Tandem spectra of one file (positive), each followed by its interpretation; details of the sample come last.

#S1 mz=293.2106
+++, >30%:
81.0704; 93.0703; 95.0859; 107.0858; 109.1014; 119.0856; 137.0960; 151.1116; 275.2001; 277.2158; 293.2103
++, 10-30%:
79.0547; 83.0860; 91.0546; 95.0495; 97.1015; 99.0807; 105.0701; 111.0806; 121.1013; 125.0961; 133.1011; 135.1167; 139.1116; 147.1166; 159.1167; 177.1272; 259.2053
Composition C18H29O3+; not identified further. Likely class: Fatty Acyls. Eluted at 261 s.
Peaks: 79.0547 C6H7+; 81.0704 C6H9+; 83.0860 C6H11+; 91.0546 C7H7+; 93.0703 C7H9+; 95.0495 C6H7O+; 95.0859 C7H11+; 97.1015 C7H13+; 99.0807 C6H11O+; 105.0701 C8H9+; 107.0858 C8H11+; 109.1014 C8H13+; 111.0806 C7H11O+; 119.0856 C9H11+; 125.0961 C8H13O+; 133.1011 C10H13+; 135.1167 C10H15+; 137.0960 C9H13O+; 139.1116 C9H15O+; 147.1166 C11H15+; 151.1116 C10H15O+; 159.1167 C12H15+; 177.1272 C12H17O+; 275.2001 C18H27O2+ (H2O lost); 293.2103 precursor

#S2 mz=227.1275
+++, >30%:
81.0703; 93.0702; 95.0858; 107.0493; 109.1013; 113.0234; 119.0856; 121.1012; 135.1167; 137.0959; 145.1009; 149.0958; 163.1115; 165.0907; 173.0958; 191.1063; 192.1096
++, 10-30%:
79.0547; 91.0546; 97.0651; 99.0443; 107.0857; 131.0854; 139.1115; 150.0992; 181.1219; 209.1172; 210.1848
Ion C12H19O4+, likely [M+H]+ of C12H18O4; structure open. Eluted at 261 s.
Peaks: 79.0547 C6H7+; 81.0703 C6H9+; 91.0546 C7H7+; 93.0702 C7H9+; 95.0858 C7H11+; 97.0651 C6H9O+; 99.0443 C5H7O2+; 107.0493 C7H7O+; 107.0857 C8H11+; 109.1013 C8H13+; 113.0234 C5H5O3+; 119.0856 C9H11+; 131.0854 C10H11+ (C2H8O4 lost); 135.1167 C10H15+ (C2H4O4 lost); 137.0959 C9H13O+ (C3H6O3 lost); 139.1115 C9H15O+ (C3H4O3 lost); 145.1009 C11H13+ (CH6O4 lost); 149.0958 C10H13O+ (C2H6O3 lost); 163.1115 C11H15O+ (CH2O2 + H2O lost); 165.0907 C10H13O2+ (C2H6O2 lost); 173.0958 C12H13O+ (3 H2O lost); 181.1219 C11H17O2+ (CH2O2 lost); 191.1063 C12H15O2+ (2 H2O lost); 209.1172 C12H17O3+ (H2O lost)

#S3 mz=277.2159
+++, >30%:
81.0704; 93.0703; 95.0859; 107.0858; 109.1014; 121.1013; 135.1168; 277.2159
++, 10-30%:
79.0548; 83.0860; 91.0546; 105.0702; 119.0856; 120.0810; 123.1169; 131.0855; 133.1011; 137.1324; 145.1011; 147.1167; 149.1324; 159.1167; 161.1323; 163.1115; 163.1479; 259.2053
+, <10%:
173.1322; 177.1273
Level 4: C18H29O2+. Possibly an in-source product of S1. Eluted at 261 s.
Peaks: 79.0548 C6H7+; 81.0704 C6H9+; 83.0860 C6H11+; 91.0546 C7H7+; 93.0703 C7H9+; 95.0859 C7H11+; 105.0702 C8H9+; 107.0858 C8H11+; 109.1014 C8H13+; 119.0856 C9H11+; 123.1169 C9H15+; 131.0855 C10H11+; 133.1011 C10H13+; 135.1168 C10H15+; 137.1324 C10H17+; 145.1011 C11H13+; 147.1167 C11H15+; 149.1324 C11H17+; 159.1167 C12H15+; 161.1323 C12H17+; 163.1115 C11H15O+; 163.1479 C12H19+; 173.1322 C13H17+; 177.1273 C12H17O+; 259.2053 C18H27O+ (H2O lost); 277.2159 precursor

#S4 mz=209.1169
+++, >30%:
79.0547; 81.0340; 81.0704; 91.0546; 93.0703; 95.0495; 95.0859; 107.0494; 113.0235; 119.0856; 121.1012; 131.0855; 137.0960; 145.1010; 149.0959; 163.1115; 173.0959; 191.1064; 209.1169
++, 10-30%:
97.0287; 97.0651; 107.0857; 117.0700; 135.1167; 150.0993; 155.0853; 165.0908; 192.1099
Composition C12H17O3+; not identified further. Co-elutes with S2, which gives this ion as a fragment: possibly formed in the source. Eluted at 261 s.
Peaks: 79.0547 C6H7+; 81.0340 C5H5O+; 81.0704 C6H9+; 91.0546 C7H7+; 93.0703 C7H9+; 95.0495 C6H7O+; 95.0859 C7H11+; 97.0287 C5H5O2+; 97.0651 C6H9O+; 107.0494 C7H7O+; 107.0857 C8H11+; 113.0235 C5H5O3+ (C7H12 lost); 117.0700 C9H9+ (C3H8O3 lost); 119.0856 C9H11+ (C3H6O3 lost); 131.0855 C10H11+ (C2H6O3 lost); 135.1167 C10H15+ (C2H2O3 lost); 137.0960 C9H13O+ (C3H4O2 lost); 145.1010 C11H13+ (CH2O2 + H2O lost); 149.0959 C10H13O+ (C2H4O2 lost); 155.0853 C12H11+ (3 H2O lost); 163.1115 C11H15O+ (CH2O2 lost); 165.0908 C10H13O2+ (C2H4O lost); 173.0959 C12H13O+ (2 H2O lost); 191.1064 C12H15O2+ (H2O lost); 209.1169 precursor

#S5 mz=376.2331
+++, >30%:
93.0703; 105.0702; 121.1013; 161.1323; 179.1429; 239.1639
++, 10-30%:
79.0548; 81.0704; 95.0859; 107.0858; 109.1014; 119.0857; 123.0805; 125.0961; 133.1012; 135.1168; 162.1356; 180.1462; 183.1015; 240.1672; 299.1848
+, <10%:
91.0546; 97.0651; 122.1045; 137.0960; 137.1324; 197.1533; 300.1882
Ion C18H34NO7+, likely [M+NH4]+ of C18H30O7; structure open. Eluted at 264 s.
Peaks: 79.0548 C6H7+; 81.0704 C6H9+; 91.0546 C7H7+; 93.0703 C7H9+; 95.0859 C7H11+; 97.0651 C6H9O+; 105.0702 C8H9+; 107.0858 C8H11+; 109.1014 C8H13+; 119.0857 C9H11+; 123.0805 C8H11O+; 125.0961 C8H13O+; 133.1012 C10H13+; 135.1168 C10H15+; 137.0960 C9H13O+; 137.1324 C10H17+; 161.1323 C12H17+; 179.1429 C12H19O+; 183.1015 C10H15O3+; 197.1533 C12H21O2+; 239.1639 C14H23O3+; 299.1848 C16H27O5+ (C2H7NO2 lost)

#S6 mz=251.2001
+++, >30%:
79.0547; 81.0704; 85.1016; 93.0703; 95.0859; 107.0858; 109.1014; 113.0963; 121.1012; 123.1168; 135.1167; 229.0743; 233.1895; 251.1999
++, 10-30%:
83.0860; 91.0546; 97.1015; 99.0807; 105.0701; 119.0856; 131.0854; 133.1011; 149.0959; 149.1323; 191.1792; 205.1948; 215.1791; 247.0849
Composition C16H27O2+; not identified further. Eluted at 264 s.
Peaks: 79.0547 C6H7+; 81.0704 C6H9+; 83.0860 C6H11+; 85.1016 C6H13+; 91.0546 C7H7+; 93.0703 C7H9+; 95.0859 C7H11+; 97.1015 C7H13+; 99.0807 C6H11O+; 105.0701 C8H9+; 107.0858 C8H11+; 109.1014 C8H13+; 113.0963 C7H13O+; 119.0856 C9H11+; 123.1168 C9H15+; 131.0854 C10H11+; 133.1011 C10H13+; 135.1167 C10H15+; 149.0959 C10H13O+; 149.1323 C11H17+; 191.1792 C14H23+ (C2H4O2 lost); 205.1948 C15H25+ (CH2O2 lost); 215.1791 C16H23+ (2 H2O lost); 233.1895 C16H25O+ (H2O lost); 251.1999 precursor

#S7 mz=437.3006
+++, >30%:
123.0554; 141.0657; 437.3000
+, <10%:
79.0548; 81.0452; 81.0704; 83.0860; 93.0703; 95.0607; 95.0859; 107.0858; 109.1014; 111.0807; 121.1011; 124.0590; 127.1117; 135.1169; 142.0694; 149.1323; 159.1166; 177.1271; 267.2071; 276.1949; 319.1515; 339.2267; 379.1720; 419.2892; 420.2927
Ion C24H41N2O5+, likely [M+H]+ of C24H40N2O5; structure open. Eluted at 266 s.
Peaks: 81.0452 C4H5N2+; 81.0704 C6H9+; 83.0860 C6H11+; 93.0703 C7H9+; 95.0607 C5H7N2+; 95.0859 C7H11+; 109.1014 C8H13+; 111.0807 C7H11O+; 123.0554 C6H7N2O+; 141.0657 C6H9N2O2+; 437.3000 precursor

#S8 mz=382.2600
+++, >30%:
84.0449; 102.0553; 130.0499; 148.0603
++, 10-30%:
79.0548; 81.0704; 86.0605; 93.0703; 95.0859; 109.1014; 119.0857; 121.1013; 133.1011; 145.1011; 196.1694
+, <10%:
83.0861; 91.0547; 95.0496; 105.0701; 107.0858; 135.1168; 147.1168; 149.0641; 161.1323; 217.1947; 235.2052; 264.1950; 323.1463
Ion C21H36NO5+, likely [M+H]+ of C21H35NO5; structure open. Likely class: Carboxylic acids and derivatives. Eluted at 266 s.
Peaks: 79.0548 C6H7+; 81.0704 C6H9+; 83.0861 C6H11+; 84.0449 C4H6NO+; 86.0605 C4H8NO+; 91.0547 C7H7+; 93.0703 C7H9+; 95.0496 C6H7O+; 95.0859 C7H11+; 102.0553 C4H8NO2+; 105.0701 C8H9+; 107.0858 C8H11+; 109.1014 C8H13+; 119.0857 C9H11+; 130.0499 C5H8NO3+; 133.1011 C10H13+; 135.1168 C10H15+; 145.1011 C11H13+; 147.1168 C11H15+; 148.0603 C5H10NO4+; 161.1323 C12H17+; 196.1694 C12H22NO+; 217.1947 C16H25+; 235.2052 C16H27O+

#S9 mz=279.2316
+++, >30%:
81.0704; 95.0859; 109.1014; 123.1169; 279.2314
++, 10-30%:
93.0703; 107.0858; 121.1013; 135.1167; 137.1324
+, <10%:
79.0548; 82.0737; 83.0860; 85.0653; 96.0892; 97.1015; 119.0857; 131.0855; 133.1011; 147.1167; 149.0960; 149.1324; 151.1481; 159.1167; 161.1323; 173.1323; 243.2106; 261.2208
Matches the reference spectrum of FA 18:3: C18H30O2, ion [M+H]+. Class: fatty acid. Eluted at 267 s.
Peaks: 79.0548 C6H7+; 81.0704 C6H9+; 83.0860 C6H11+; 93.0703 C7H9+; 95.0859 C7H11+; 97.1015 C7H13+; 107.0858 C8H11+; 109.1014 C8H13+; 119.0857 C9H11+; 123.1169 C9H15+; 131.0855 C10H11+; 133.1011 C10H13+; 135.1167 C10H15+; 137.1324 C10H17+; 147.1167 C11H15+; 149.0960 C10H13O+; 149.1324 C11H17+; 151.1481 C11H19+; 161.1323 C12H17+; 243.2106 C18H27+ (2 H2O lost); 261.2208 C18H29O+ (H2O lost); 279.2314 precursor

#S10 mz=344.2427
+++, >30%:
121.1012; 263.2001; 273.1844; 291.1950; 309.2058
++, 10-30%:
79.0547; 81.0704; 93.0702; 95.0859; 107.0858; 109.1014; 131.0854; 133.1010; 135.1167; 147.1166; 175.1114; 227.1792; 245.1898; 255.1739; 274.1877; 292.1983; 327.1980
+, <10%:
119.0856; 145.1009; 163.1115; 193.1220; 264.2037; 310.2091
Ion C18H34NO5+, likely [M+NH4]+ of C18H30O5; structure open. Eluted at 269 s.
Peaks: 79.0547 C6H7+; 81.0704 C6H9+; 93.0702 C7H9+; 95.0859 C7H11+; 107.0858 C8H11+; 109.1014 C8H13+; 119.0856 C9H11+; 131.0854 C10H11+; 133.1010 C10H13+; 135.1167 C10H15+; 145.1009 C11H13+; 147.1166 C11H15+; 163.1115 C11H15O+; 175.1114 C12H15O+; 227.1792 C17H23+; 245.1898 C17H25O+ (CH9NO4 lost); 255.1739 C18H23O+ (H11NO4 lost); 263.2001 C17H27O2+ (CH7NO3 lost); 273.1844 C18H25O2+ (H9NO3 lost); 291.1950 C18H27O3+ (2 H2O + NH3 lost); 309.2058 C18H29O4+ (H2O + NH3 lost)

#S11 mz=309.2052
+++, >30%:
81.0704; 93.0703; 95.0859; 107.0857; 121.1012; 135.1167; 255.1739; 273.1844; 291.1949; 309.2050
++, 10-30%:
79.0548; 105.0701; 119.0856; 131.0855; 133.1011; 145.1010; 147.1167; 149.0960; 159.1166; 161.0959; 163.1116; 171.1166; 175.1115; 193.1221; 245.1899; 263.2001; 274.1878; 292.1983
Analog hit: FA 18:2;O3 | [M+H-H2O]+ | delta -2.0157 | -H2. 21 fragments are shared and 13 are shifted. Ion formula C18H29O4+. Treat the relationship as a lead only. Possibly an in-source product of S10. Eluted at 269 s.
Peaks: 79.0548 C6H7+; 81.0704 C6H9+; 93.0703 C7H9+; 95.0859 C7H11+; 105.0701 C8H9+; 107.0857 C8H11+; 119.0856 C9H11+; 131.0855 C10H11+; 133.1011 C10H13+; 135.1167 C10H15+; 145.1010 C11H13+; 147.1167 C11H15+; 149.0960 C10H13O+; 159.1166 C12H15+; 161.0959 C11H13O+; 163.1116 C11H15O+; 175.1115 C12H15O+; 193.1221 C12H17O2+; 255.1739 C18H23O+ (3 H2O lost); 273.1844 C18H25O2+ (2 H2O lost); 291.1949 C18H27O3+ (H2O lost); 309.2050 precursor

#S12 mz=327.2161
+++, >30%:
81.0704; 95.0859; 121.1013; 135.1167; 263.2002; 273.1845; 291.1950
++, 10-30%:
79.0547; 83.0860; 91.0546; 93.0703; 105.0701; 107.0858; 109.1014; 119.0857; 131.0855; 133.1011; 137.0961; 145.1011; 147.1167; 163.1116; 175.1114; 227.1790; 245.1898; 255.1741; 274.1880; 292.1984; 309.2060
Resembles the [M+H-H2O]+ spectrum of FA 18:2;O3 (m/z 311.2217); the precursor differs by +O. (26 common, 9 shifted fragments) That gives C18H31O5+. Treat the relationship as a lead only. Eluted at 271 s.
Peaks: 79.0547 C6H7+; 81.0704 C6H9+; 83.0860 C6H11+; 91.0546 C7H7+; 93.0703 C7H9+; 95.0859 C7H11+; 105.0701 C8H9+; 107.0858 C8H11+; 109.1014 C8H13+; 119.0857 C9H11+; 131.0855 C10H11+; 133.1011 C10H13+; 135.1167 C10H15+; 137.0961 C9H13O+; 145.1011 C11H13+; 147.1167 C11H15+; 163.1116 C11H15O+; 175.1114 C12H15O+; 245.1898 C17H25O+ (CH6O4 lost); 255.1741 C18H23O+ (H8O4 lost); 273.1845 C18H25O2+ (3 H2O lost); 291.1950 C18H27O3+ (2 H2O lost); 309.2060 C18H29O4+ (H2O lost)

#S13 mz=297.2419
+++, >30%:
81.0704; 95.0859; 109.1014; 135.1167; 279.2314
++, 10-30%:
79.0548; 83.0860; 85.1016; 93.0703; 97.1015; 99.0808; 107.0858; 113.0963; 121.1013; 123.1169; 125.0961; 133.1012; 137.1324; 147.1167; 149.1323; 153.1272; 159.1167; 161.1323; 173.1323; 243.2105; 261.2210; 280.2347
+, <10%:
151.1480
Composition C18H33O3+; not identified further. Eluted at 272 s.
Peaks: 79.0548 C6H7+; 81.0704 C6H9+; 83.0860 C6H11+; 85.1016 C6H13+; 93.0703 C7H9+; 95.0859 C7H11+; 97.1015 C7H13+; 99.0808 C6H11O+; 107.0858 C8H11+; 109.1014 C8H13+; 113.0963 C7H13O+; 123.1169 C9H15+; 125.0961 C8H13O+; 133.1012 C10H13+; 135.1167 C10H15+; 137.1324 C10H17+; 147.1167 C11H15+; 149.1323 C11H17+; 151.1480 C11H19+; 153.1272 C10H17O+; 159.1167 C12H15+; 161.1323 C12H17+; 243.2105 C18H27+ (3 H2O lost); 261.2210 C18H29O+ (2 H2O lost); 279.2314 C18H31O2+ (H2O lost)

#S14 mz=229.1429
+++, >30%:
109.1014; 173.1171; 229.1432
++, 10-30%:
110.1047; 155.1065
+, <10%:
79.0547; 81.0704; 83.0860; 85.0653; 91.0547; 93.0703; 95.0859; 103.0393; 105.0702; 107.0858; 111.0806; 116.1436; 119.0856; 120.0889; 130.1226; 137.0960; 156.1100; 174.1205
Ion C12H21O4+, likely [M+H]+ of C12H20O4; structure open. Eluted at 275 s.
Peaks: 81.0704 C6H9+; 83.0860 C6H11+; 91.0547 C7H7+; 95.0859 C7H11+; 109.1014 C8H13+; 111.0806 C7H11O+; 119.0856 C9H11+; 137.0960 C9H13O+ (C3H8O3 lost); 155.1065 C9H15O2+ (C3H6O2 lost); 173.1171 C9H17O3+ (C3H4O lost); 229.1432 precursor

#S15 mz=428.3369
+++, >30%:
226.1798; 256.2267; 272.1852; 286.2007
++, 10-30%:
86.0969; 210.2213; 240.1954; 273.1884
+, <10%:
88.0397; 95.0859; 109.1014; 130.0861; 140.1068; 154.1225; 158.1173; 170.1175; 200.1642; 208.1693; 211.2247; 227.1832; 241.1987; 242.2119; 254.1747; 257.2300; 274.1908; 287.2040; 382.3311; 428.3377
Composition C24H46NO5+; not identified further. Eluted at 275 s.
Peaks: 86.0969 C5H12N+; 208.1693 C13H22NO+; 210.2213 C14H28N+; 226.1798 C13H24NO2+; 240.1954 C14H26NO2+; 256.2267 C15H30NO2+; 272.1852 C14H26NO4+; 286.2007 C15H28NO4+; 382.3311 C23H44NO3+ (CH2O2 lost); 428.3377 precursor

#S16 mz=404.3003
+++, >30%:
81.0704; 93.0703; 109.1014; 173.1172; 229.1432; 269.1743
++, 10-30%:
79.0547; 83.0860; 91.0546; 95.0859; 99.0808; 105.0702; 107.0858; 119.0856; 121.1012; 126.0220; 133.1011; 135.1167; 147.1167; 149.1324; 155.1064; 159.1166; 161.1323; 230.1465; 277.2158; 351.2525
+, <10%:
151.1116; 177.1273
Ion C21H42NO6+, likely [M+NH4]+ of C21H38O6; structure open. Eluted at 275 s.
Peaks: 79.0547 C6H7+; 81.0704 C6H9+; 83.0860 C6H11+; 91.0546 C7H7+; 93.0703 C7H9+; 95.0859 C7H11+; 99.0808 C6H11O+; 105.0702 C8H9+; 107.0858 C8H11+; 109.1014 C8H13+; 119.0856 C9H11+; 133.1011 C10H13+; 135.1167 C10H15+; 147.1167 C11H15+; 149.1324 C11H17+; 151.1116 C10H15O+; 155.1064 C9H15O2+; 159.1166 C12H15+; 161.1323 C12H17+; 173.1172 C9H17O3+; 177.1273 C12H17O+; 229.1432 C12H21O4+; 277.2158 C18H29O2+; 351.2525 C21H35O4+ (2 H2O + NH3 lost)

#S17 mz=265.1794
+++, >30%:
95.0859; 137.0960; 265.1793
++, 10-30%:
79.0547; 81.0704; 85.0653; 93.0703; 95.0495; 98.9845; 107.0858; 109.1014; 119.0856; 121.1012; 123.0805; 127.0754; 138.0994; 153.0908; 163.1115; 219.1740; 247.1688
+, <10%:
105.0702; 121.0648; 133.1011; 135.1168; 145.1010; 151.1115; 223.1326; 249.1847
Composition C16H25O3+; not identified further. Eluted at 275 s.
Peaks: 79.0547 C6H7+; 81.0704 C6H9+; 85.0653 C5H9O+; 93.0703 C7H9+; 95.0495 C6H7O+; 95.0859 C7H11+; 105.0702 C8H9+; 107.0858 C8H11+; 109.1014 C8H13+; 119.0856 C9H11+; 121.0648 C8H9O+; 123.0805 C8H11O+; 127.0754 C7H11O2+; 133.1011 C10H13+; 135.1168 C10H15+; 137.0960 C9H13O+; 145.1010 C11H13+; 151.1115 C10H15O+; 153.0908 C9H13O2+; 163.1115 C11H15O+; 219.1740 C15H23O+ (CH2O2 lost); 223.1326 C13H19O3+ (C3H6 lost); 247.1688 C16H23O2+ (H2O lost); 265.1793 precursor

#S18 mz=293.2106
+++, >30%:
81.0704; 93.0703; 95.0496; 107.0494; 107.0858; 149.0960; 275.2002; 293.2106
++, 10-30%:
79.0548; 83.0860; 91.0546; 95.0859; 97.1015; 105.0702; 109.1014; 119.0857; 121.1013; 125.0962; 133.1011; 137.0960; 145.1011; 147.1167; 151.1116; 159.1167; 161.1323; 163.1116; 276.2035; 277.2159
Composition C18H29O3+; not identified further. Likely class: Fatty Acyls. Eluted at 275 s.
Peaks: 79.0548 C6H7+; 81.0704 C6H9+; 83.0860 C6H11+; 91.0546 C7H7+; 93.0703 C7H9+; 95.0496 C6H7O+; 95.0859 C7H11+; 97.1015 C7H13+; 105.0702 C8H9+; 107.0494 C7H7O+; 107.0858 C8H11+; 109.1014 C8H13+; 119.0857 C9H11+; 125.0962 C8H13O+; 133.1011 C10H13+; 137.0960 C9H13O+; 145.1011 C11H13+; 147.1167 C11H15+; 149.0960 C10H13O+; 151.1116 C10H15O+; 159.1167 C12H15+; 161.1323 C12H17+; 163.1116 C11H15O+; 275.2002 C18H27O2+ (H2O lost); 293.2106 precursor

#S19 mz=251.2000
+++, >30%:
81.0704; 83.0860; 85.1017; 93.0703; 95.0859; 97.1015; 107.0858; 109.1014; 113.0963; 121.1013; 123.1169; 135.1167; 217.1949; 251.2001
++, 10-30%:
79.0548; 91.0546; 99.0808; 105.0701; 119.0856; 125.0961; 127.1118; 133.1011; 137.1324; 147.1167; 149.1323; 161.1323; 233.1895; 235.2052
Composition C16H27O2+; not identified further. Eluted at 275 s.
Peaks: 79.0548 C6H7+; 81.0704 C6H9+; 83.0860 C6H11+; 85.1017 C6H13+; 91.0546 C7H7+; 93.0703 C7H9+; 95.0859 C7H11+; 97.1015 C7H13+; 99.0808 C6H11O+; 105.0701 C8H9+; 107.0858 C8H11+; 109.1014 C8H13+; 113.0963 C7H13O+; 119.0856 C9H11+; 123.1169 C9H15+; 125.0961 C8H13O+; 127.1118 C8H15O+; 133.1011 C10H13+; 135.1167 C10H15+; 137.1324 C10H17+; 147.1167 C11H15+; 149.1323 C11H17+; 161.1323 C12H17+ (C4H10O2 lost); 233.1895 C16H25O+ (H2O lost); 251.2001 precursor

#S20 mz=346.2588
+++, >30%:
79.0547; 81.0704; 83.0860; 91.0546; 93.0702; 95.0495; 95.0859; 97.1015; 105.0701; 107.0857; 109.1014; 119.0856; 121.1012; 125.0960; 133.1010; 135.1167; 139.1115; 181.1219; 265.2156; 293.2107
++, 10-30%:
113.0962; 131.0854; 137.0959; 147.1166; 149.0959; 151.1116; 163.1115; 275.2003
Ion C18H36NO5+, likely [M+NH4]+ of C18H32O5; structure open. Eluted at 276 s.
Peaks: 79.0547 C6H7+; 81.0704 C6H9+; 83.0860 C6H11+; 91.0546 C7H7+; 93.0702 C7H9+; 95.0495 C6H7O+; 95.0859 C7H11+; 97.1015 C7H13+; 105.0701 C8H9+; 107.0857 C8H11+; 109.1014 C8H13+; 113.0962 C7H13O+; 119.0856 C9H11+; 125.0960 C8H13O+; 131.0854 C10H11+; 133.1010 C10H13+; 135.1167 C10H15+; 137.0959 C9H13O+; 139.1115 C9H15O+; 147.1166 C11H15+; 149.0959 C10H13O+; 151.1116 C10H15O+; 163.1115 C11H15O+; 181.1219 C11H17O2+; 265.2156 C17H29O2+ (CH7NO3 lost); 275.2003 C18H27O2+ (H9NO3 lost); 293.2107 C18H29O3+ (2 H2O + NH3 lost)

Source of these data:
Source: Homo sapiens
MS platform: Q Exactive
Preparation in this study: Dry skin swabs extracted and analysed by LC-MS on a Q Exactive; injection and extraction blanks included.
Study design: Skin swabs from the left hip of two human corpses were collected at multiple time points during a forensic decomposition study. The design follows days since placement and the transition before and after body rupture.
Material: skin swab, left hip (dry swab)
Clinical group: post rupture
Time: 18 days since placement
Data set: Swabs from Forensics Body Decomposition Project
